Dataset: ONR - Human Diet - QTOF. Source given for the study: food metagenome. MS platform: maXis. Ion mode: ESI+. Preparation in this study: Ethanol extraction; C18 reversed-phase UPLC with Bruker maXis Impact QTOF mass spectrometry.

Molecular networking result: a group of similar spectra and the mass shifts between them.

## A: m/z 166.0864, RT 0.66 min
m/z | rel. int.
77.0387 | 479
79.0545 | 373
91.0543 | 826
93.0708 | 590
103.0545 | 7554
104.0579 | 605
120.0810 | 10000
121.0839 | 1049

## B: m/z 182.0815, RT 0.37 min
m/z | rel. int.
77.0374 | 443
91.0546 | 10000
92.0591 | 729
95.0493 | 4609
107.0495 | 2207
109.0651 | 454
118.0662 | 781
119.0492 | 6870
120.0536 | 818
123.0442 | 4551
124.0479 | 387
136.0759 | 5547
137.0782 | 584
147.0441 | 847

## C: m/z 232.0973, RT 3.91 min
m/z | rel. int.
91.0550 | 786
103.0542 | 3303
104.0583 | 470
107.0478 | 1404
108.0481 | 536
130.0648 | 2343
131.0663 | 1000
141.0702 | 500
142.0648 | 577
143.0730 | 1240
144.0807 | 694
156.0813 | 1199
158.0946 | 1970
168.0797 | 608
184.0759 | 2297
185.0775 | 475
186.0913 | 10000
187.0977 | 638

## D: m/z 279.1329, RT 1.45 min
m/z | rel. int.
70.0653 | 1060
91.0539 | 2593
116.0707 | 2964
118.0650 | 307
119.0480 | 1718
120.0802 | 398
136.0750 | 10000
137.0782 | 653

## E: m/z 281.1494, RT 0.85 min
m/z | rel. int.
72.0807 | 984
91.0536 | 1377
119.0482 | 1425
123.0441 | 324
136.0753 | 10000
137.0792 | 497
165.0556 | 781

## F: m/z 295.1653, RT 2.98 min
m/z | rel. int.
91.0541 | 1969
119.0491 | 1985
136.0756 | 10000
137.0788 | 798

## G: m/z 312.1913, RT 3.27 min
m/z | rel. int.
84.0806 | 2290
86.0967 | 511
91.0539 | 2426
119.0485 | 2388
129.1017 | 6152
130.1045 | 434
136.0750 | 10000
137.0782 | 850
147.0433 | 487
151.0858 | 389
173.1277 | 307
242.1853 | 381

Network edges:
F vs E: delta m/z 14.0160, +CH2
F vs D: delta m/z 16.0325, +CH4
G vs F: delta m/z 17.0259, +H3N
F vs B: delta m/z 113.0838, +C6H11NO
B vs A: delta m/z 15.9951, +O
C vs A: delta m/z 66.0109, +C4H2O

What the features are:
F: [M+H]+ of C15H22N2O4: H-Tyr-Leu-OH, CC(C)CC(NC(=O)C(N)Cc1ccc(O)cc1)C(=O)O, or an isomer much like it. Likely class: Carboxylic acids and derivatives.
E: [M+H]+ of C14H20N2O4: Tyrosyl-Valine, CC(C)C(NC(=O)C(N)Cc1ccc(O)cc1)C(=O)O, or an isomer much like it. Likely class: Carboxylic acids and derivatives.
D: Putatively tyrosyl-proline (C14H18N2O4, [M+H]+): NC(Cc1ccc(O)cc1)C(=O)N1CCCC1C(=O)O. Belongs to Carboxylic acids and derivatives.
G: Composition C15H26N3O4+; not identified further. Likely class: Carboxylic acids and derivatives.
B: [M+H]+, C9H11NO3, NC(Cc1ccc(O)cc1)C(=O)O, Tyrosine [level 2]. (Organic acids and derivatives / Carboxylic acids and derivatives)
A: [M+H]+, C9H11NO2, NC(Cc1ccccc1)C(=O)O, Phenylalanine [level 2]. Compound class: Organic acids and derivatives > Carboxylic acids and derivatives.
C: Likely formula C13H13NO3 ([M+H]+, ion C13H14NO3+). Likely class: Carboxylic acids and derivatives.
